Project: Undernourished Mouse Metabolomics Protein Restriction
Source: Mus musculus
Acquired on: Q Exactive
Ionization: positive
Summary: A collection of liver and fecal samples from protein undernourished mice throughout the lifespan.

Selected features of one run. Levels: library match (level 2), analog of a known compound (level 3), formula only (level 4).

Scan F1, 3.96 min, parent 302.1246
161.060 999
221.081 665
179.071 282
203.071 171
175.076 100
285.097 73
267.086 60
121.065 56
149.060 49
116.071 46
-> C13H20NO7+; most likely C13H16O7 as [M+NH4]+. No structure assigned.
Assigned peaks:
- 121.065 C8H9O+
- 149.060 C9H9O2+
- 161.060 C10H9O2+
- 175.076 C11H11O2+
- 179.071 C10H11O3+
- 203.071 C12H11O3+
- 221.081 C12H13O4+
- 267.086 C13H15O6+
- 285.097 C13H17O7+

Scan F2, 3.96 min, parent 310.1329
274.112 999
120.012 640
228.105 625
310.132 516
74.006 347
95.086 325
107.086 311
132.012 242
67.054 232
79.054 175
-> Composition C12H24NO6S+; not identified further.
Assigned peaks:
- 67.054 C5H7+
- 74.006 C2H4NS+
- 79.054 C6H7+
- 95.086 C7H11+
- 107.086 C8H11+
- 120.012 C3H6NO2S+
- 132.012 C4H6NO2S+
- 228.105 C11H18NO2S+
- 274.112 C12H20NO4S+
- 310.132 C12H24NO6S+ precursor

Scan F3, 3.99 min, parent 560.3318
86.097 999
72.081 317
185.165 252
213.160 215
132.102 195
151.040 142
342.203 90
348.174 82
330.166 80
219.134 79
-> C25H46N5O9+; most likely C25H45N5O9 as [M+H]+. No structure assigned.
Assigned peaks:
- 72.081 C4H10N+
- 86.097 C5H12N+
- 132.102 C6H14NO2+
- 151.040 C8H7O3+
- 185.165 C10H21N2O+
- 213.160 C11H21N2O2+
- 219.134 C9H19N2O4+
- 330.166 C14H24N3O6+
- 342.203 C16H28N3O5+
- 348.174 C9H26N5O9+

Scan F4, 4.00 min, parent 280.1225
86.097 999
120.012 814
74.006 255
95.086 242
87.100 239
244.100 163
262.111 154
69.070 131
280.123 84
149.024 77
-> C11H22NO5S+; most likely C11H21NO5S as [M+H]+. No structure assigned.
Candidates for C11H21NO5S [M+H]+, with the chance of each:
- CCCCCC(O)C(SCC(N)C(=O)O)C(=O)O (in silico): 0.12
- CCCCCC(SCC(N)C(=O)O)C(O)C(=O)O (in silico): 0.03
- something else: 0.85
Assigned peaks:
- 69.070 C5H9+
- 74.006 C2H4NS+
- 86.097 C5H12N+
- 95.086 C7H11+
- 120.012 C3H6NO2S+
- 149.024 C8H5O3+
- 244.100 C11H18NO3S+
- 262.111 C11H20NO4S+
- 280.123 C11H22NO5S+ precursor

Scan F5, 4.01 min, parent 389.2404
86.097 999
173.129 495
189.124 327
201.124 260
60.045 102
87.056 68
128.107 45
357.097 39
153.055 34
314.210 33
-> C17H33N4O6+; most likely C17H32N4O6 as [M+H]+. No structure assigned. Likely class: Polypeptides.
Candidates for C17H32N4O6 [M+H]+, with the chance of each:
- CC(C)CC(NC(=O)C(N)CO)C(=O)NC(CC(C)C)C(=O)NCC(=O)O (in silico): 0.12
- CCC(C)C(NC(=O)C(N)CO)C(=O)NC(CC(C)C)C(=O)NCC(=O)O (in silico): 0.03
- something else: 0.85
Assigned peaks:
- 60.045 C2H6NO+
- 86.097 C5H12N+
- 87.056 C3H7N2O+
- 128.107 C7H14NO+
- 173.129 C8H17N2O2+
- 189.124 C8H17N2O3+
- 201.124 C9H17N2O3+

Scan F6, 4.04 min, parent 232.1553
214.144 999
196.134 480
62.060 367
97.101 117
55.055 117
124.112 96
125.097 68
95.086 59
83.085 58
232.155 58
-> Composition C11H22NO4+; not identified further.
Assigned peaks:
- 55.055 C4H7+
- 62.060 C2H8NO+
- 83.085 C6H11+
- 95.086 C7H11+
- 97.101 C7H13+
- 124.112 C8H14N+
- 125.097 C8H13O+
- 196.134 C11H18NO2+
- 214.144 C11H20NO3+
- 232.155 C11H22NO4+ precursor

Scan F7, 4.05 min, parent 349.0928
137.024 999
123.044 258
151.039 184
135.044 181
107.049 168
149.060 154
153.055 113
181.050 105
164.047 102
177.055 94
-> Composition C17H17O8+; not identified further.
Assigned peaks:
- 107.049 C7H7O+
- 123.044 C7H7O2+
- 135.044 C8H7O2+
- 137.024 C7H5O3+
- 149.060 C9H9O2+
- 151.039 C8H7O3+
- 153.055 C8H9O3+
- 164.047 C9H8O3+•
- 177.055 C10H9O3+
- 181.050 C9H9O4+

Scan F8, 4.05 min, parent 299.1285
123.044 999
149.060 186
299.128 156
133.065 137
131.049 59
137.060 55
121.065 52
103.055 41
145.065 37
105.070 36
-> Composition C18H19O4+; not identified further.
Candidates, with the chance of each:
- 2',4'-Dihydroxy-3,7':4,8'-diepoxylign-7-ene, CC=Cc1ccc2c(c1)OC(c1ccc(O)cc1O)C(C)O2 as [M+H]+: 0.33
- OCC(Cc1ccc(O)c(O)c1)C(CO)Cc1ccc(O)c(O)c1 as [M+H-2H2O]+: 0.07
- something else: 0.60
Assigned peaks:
- 103.055 C8H7+
- 121.065 C8H9O+
- 123.044 C7H7O2+
- 131.049 C9H7O+
- 133.065 C9H9O+
- 137.060 C8H9O2+
- 149.060 C9H9O2+
- 299.128 C18H19O4+ precursor

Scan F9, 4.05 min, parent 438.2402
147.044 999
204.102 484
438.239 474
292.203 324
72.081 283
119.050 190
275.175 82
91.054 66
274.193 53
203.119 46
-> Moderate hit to Dicoumaroyl Spermidine, O=C(C=Cc1ccc(O)cc1)NCCCCNCCCNC(=O)C=Cc1ccc(O)cc1; C25H31N3O4 as [M+H]+. The formula is firmer than the structure.
Assigned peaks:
- 72.081 C4H10N+
- 119.050 C8H7O+
- 147.044 C9H7O2+
- 203.119 C12H15N2O+
- 204.102 C12H14NO2+
- 274.193 C16H24N3O+
- 275.175 C16H23N2O2+
- 292.203 C16H26N3O2+
- 438.239 C25H32N3O4+ precursor

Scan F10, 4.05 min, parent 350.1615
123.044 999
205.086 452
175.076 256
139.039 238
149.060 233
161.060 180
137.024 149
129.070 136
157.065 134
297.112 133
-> C18H24NO6+; most likely C18H20O6 as [M+NH4]+. No structure assigned.
Assigned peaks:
- 123.044 C7H7O2+
- 129.070 C10H9+
- 137.024 C7H5O3+
- 139.039 C7H7O3+
- 149.060 C9H9O2+
- 157.065 C11H9O+
- 161.060 C10H9O2+
- 175.076 C11H11O2+
- 205.086 C12H13O3+
- 297.112 C18H17O4+

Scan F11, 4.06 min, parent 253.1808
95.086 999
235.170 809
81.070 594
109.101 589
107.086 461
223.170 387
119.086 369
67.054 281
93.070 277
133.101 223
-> C15H25O3+; most likely C15H24O3 as [M+H]+. No structure assigned.
Assigned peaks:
- 67.054 C5H7+
- 81.070 C6H9+
- 93.070 C7H9+
- 95.086 C7H11+
- 107.086 C8H11+
- 109.101 C8H13+
- 119.086 C9H11+
- 133.101 C10H13+
- 223.170 C14H23O2+
- 235.170 C15H23O2+

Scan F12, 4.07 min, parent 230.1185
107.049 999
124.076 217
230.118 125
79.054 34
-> Composition C14H16NO2+; not identified further.
Assigned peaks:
- 107.049 C7H7O+
- 124.076 C7H10NO+
- 230.118 C14H16NO2+ precursor

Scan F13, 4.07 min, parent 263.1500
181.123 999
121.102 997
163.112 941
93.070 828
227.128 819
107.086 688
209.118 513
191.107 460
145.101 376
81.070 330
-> C12H23O6+; most likely C12H22O6 as [M+H]+. No structure assigned.
Assigned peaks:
- 81.070 C6H9+
- 93.070 C7H9+
- 107.086 C8H11+
- 121.102 C9H13+
- 145.101 C11H13+
- 163.112 C11H15O+
- 181.123 C11H17O2+
- 191.107 C12H15O2+
- 209.118 C12H17O3+
- 227.128 C12H19O4+

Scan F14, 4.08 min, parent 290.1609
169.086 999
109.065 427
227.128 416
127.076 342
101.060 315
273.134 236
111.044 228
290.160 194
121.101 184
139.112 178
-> Composition C13H24NO6+; not identified further.
Assigned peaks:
- 101.060 C5H9O2+
- 109.065 C7H9O+
- 111.044 C6H7O2+
- 121.101 C9H13+
- 127.076 C7H11O2+
- 139.112 C9H15O+
- 169.086 C9H13O3+
- 227.128 C12H19O4+
- 273.134 C13H21O6+
- 290.160 C13H24NO6+ precursor

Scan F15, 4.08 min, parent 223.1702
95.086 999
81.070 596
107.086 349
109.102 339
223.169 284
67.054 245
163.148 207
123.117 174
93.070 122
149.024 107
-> Composition C14H23O2+; not identified further.
Assigned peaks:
- 67.054 C5H7+
- 81.070 C6H9+
- 93.070 C7H9+
- 95.086 C7H11+
- 107.086 C8H11+
- 109.102 C8H13+
- 123.117 C9H15+
- 163.148 C12H19+
- 223.169 C14H23O2+ precursor

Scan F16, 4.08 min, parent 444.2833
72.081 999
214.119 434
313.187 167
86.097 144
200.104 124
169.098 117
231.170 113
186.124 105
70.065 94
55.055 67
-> C20H38N5O6+; most likely C20H37N5O6 as [M+H]+. No structure assigned.
Assigned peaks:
- 55.055 C4H7+
- 70.065 C4H8N+
- 72.081 C4H10N+
- 86.097 C5H12N+
- 169.098 C8H13N2O2+
- 186.124 C8H16N3O2+
- 214.119 C9H16N3O3+
- 231.170 C11H23N2O3+
- 313.187 C14H25N4O4+

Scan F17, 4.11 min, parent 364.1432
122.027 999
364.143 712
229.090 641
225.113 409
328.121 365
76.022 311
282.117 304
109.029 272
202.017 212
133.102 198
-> C15H26NO7S+; most likely C15H25NO7S as [M+H]+. No structure assigned.
Assigned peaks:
- 76.022 C2H6NS+
- 109.029 C6H5O2+
- 122.027 C3H8NO2S+
- 133.102 C10H13+
- 202.017 C7H8NO4S+
- 225.113 C12H17O4+
- 229.090 C11H17O3S+
- 282.117 C14H20NO3S+
- 328.121 C15H22NO5S+
- 364.143 C15H26NO7S+ precursor

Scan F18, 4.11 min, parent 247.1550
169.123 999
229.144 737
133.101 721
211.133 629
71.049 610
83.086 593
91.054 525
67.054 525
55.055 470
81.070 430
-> C12H23O5+; most likely C12H22O5 as [M+H]+. No structure assigned.
Assigned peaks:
- 55.055 C4H7+
- 67.054 C5H7+
- 71.049 C4H7O+
- 81.070 C6H9+
- 83.086 C6H11+
- 91.054 C7H7+
- 133.101 C10H13+
- 169.123 C10H17O2+
- 211.133 C12H19O3+
- 229.144 C12H21O4+

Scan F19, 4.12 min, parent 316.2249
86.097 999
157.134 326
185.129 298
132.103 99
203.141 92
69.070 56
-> C15H30N3O4+; most likely C15H29N3O4 as [M+H]+. No structure assigned.
Candidates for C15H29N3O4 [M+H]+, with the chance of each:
- Leu-Ala-Leu, CC(C)CC(N)C(=O)NC(C)C(=O)NC(CC(C)C)C(=O)O: 0.13
- something else: 0.87
Assigned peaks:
- 69.070 C5H9+
- 86.097 C5H12N+
- 132.103 C6H14NO2+
- 157.134 C8H17N2O+
- 185.129 C9H17N2O2+

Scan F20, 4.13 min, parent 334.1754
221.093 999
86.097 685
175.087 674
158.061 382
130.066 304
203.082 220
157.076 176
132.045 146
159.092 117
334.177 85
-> C17H24N3O4+; most likely C17H23N3O4 as [M+H]+. No structure assigned.
Candidates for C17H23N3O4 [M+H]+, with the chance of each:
- CC(C)CC(N)C(=O)NC(CC1C(=O)Nc2ccccc21)C(=O)O (in silico): 0.11
- something else: 0.89
Assigned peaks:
- 86.097 C5H12N+
- 130.066 C9H8N+
- 132.045 C8H6NO+
- 157.076 C10H9N2+
- 158.061 C10H8NO+
- 159.092 C10H11N2+
- 175.087 C10H11N2O+
- 203.082 C11H11N2O2+
- 221.093 C11H13N2O3+
- 334.177 C17H24N3O4+ precursor

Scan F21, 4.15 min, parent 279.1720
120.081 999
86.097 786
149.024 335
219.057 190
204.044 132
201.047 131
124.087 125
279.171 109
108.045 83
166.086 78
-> C15H23N2O3+; most likely C15H22N2O3 as [M+H]+. No structure assigned.
Candidates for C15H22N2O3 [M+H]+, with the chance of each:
- H-Leu-Phe-OH, CC(C)CC(N)C(=O)NC(Cc1ccccc1)C(=O)O: 0.16
- H-Ile-Phe, CCC(C)C(N)C(=O)NC(Cc1ccccc1)C(=O)O: 0.11
- something else: 0.73
Assigned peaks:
- 86.097 C5H12N+
- 108.045 C6H6NO+
- 120.081 C8H10N+
- 149.024 C8H5O3+
- 166.086 C9H12NO2+
- 279.171 C15H23N2O3+ precursor

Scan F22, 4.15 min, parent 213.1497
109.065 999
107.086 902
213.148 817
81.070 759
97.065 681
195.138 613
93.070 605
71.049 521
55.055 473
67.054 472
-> Composition C12H21O3+; not identified further. May be an in-source fragment.
Assigned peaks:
- 55.055 C4H7+
- 67.054 C5H7+
- 71.049 C4H7O+
- 81.070 C6H9+
- 93.070 C7H9+
- 97.065 C6H9O+
- 107.086 C8H11+
- 109.065 C7H9O+
- 195.138 C12H19O2+
- 213.148 C12H21O3+ precursor

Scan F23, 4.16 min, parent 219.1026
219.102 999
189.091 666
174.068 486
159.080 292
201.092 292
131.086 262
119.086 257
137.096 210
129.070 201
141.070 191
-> Composition C13H15O3+; not identified further.
Assigned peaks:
- 119.086 C9H11+
- 129.070 C10H9+
- 131.086 C10H11+
- 137.096 C9H13O+
- 141.070 C11H9+
- 159.080 C11H11O+
- 174.068 C11H10O2+•
- 189.091 C12H13O2+
- 201.092 C13H13O2+
- 219.102 C13H15O3+ precursor

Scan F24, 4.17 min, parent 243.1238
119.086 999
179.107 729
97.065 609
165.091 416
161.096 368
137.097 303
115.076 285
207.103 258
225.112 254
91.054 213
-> C12H19O5+; most likely C12H18O5 as [M+H]+. No structure assigned.
Assigned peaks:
- 91.054 C7H7+
- 97.065 C6H9O+
- 115.076 C6H11O2+
- 119.086 C9H11+
- 137.097 C9H13O+
- 161.096 C11H13O+
- 165.091 C10H13O2+
- 179.107 C11H15O2+
- 207.103 C12H15O3+
- 225.112 C12H17O4+

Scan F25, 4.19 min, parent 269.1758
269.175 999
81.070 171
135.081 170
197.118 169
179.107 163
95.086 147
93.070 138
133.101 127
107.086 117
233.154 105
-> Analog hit: FA 18:2;O3 | [M+H-H2O]+ | delta -42.0470 | -C3H6. Ion formula C15H25O4+. The link is tentative.
Assigned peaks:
- 81.070 C6H9+
- 93.070 C7H9+
- 95.086 C7H11+
- 107.086 C8H11+
- 133.101 C10H13+
- 135.081 C9H11O+
- 233.154 C15H21O2+
- 269.175 C15H25O4+ precursor

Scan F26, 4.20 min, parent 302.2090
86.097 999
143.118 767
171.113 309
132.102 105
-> C14H28N3O4+; most likely C14H27N3O4 as [M+H]+. No structure assigned.
Candidates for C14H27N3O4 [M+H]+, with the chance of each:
- Gly-Ile-Ile, CCC(C)C(NC(=O)C(NC(=O)CN)C(C)CC)C(=O)O: 0.17
- Gly-Leu-Ile, CCC(C)C(NC(=O)C(CC(C)C)NC(=O)CN)C(=O)O: 0.05
- Gly-Ile-Leu, CCC(C)C(NC(=O)CN)C(=O)NC(CC(C)C)C(=O)O: 0.04
- something else: 0.74
Assigned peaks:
- 86.097 C5H12N+
- 132.102 C6H14NO2+
- 143.118 C7H15N2O+
- 171.113 C8H15N2O2+

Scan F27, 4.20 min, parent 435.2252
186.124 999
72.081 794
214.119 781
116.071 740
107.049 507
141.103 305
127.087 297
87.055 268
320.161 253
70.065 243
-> C21H31N4O6+; most likely C21H30N4O6 as [M+H]+. No structure assigned.
Assigned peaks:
- 70.065 C4H8N+
- 72.081 C4H10N+
- 87.055 C3H7N2O+
- 107.049 C7H7O+
- 116.071 C5H10NO2+
- 127.087 C6H11N2O+
- 141.103 C7H13N2O+
- 186.124 C8H16N3O2+
- 214.119 C9H16N3O3+
- 320.161 C16H22N3O4+

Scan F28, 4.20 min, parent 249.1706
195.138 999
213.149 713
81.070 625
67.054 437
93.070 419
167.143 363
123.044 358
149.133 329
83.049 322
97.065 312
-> C12H25O5+; most likely C12H24O5 as [M+H]+. No structure assigned.
Candidates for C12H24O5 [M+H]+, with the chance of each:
- O=C(O)CCCCCCCCC(O)C(O)CO (in silico): 0.09
- O=C(O)CCCCCCCC(O)C(O)CCO (in silico): 0.03
- something else: 0.88
Assigned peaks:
- 67.054 C5H7+
- 81.070 C6H9+
- 83.049 C5H7O+
- 93.070 C7H9+
- 97.065 C6H9O+
- 123.044 C7H7O2+
- 149.133 C11H17+
- 167.143 C11H19O+
- 195.138 C12H19O2+
- 213.149 C12H21O3+

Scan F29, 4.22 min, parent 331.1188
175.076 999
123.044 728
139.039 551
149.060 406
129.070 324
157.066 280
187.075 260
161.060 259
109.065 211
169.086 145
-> C18H19O6+; most likely C18H18O6 as [M+H]+. No structure assigned.
Candidates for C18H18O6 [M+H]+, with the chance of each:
- sesamin dicatechol, Oc1ccc(C2OCC3C(c4ccc(O)c(O)c4)OCC23)cc1O: 0.25
- 3,4-bis[(3,4-dihydroxyphenyl)methyl]oxolan-2-one, O=C1OCC(Cc2ccc(O)c(O)c2)C1Cc1ccc(O)c(O)c1: 0.04
- something else: 0.71
Assigned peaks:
- 109.065 C7H9O+
- 123.044 C7H7O2+
- 129.070 C10H9+
- 139.039 C7H7O3+
- 149.060 C9H9O2+
- 157.066 C11H9O+
- 161.060 C10H9O2+
- 169.086 C9H13O3+
- 175.076 C11H11O2+
- 187.075 C12H11O2+

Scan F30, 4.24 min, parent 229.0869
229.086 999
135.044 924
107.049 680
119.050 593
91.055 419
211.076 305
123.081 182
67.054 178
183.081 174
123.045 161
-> Composition C14H13O3+; not identified further.
Candidates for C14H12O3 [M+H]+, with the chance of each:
- 5-[(E)-2-(2-hydroxyphenyl)ethenyl]benzene-1,3-diol, Oc1cc(O)cc(C=Cc2ccccc2O)c1: 0.20
- Resveratrol, Oc1ccc(C=Cc2cc(O)cc(O)c2)cc1: 0.13
- 4-[(E)-2-(4-hydroxyphenyl)ethenyl]benzene-1,2-diol, Oc1ccc(C=Cc2ccc(O)c(O)c2)cc1: 0.07
- 4-[(E)-2-(4-hydroxyphenyl)ethenyl]benzene-1,3-diol, Oc1ccc(C=Cc2ccc(O)cc2O)cc1: 0.05
- 2-[(E)-2-(4-hydroxyphenyl)ethenyl]benzene-1,3-diol, Oc1ccc(C=Cc2c(O)cccc2O)cc1: 0.05
- something else: 0.50
Assigned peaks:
- 67.054 C5H7+
- 91.055 C7H7+
- 107.049 C7H7O+
- 119.050 C8H7O+
- 123.045 C7H7O2+
- 135.044 C8H7O2+
- 183.081 C13H11O+
- 211.076 C14H11O2+
- 229.086 C14H13O3+ precursor
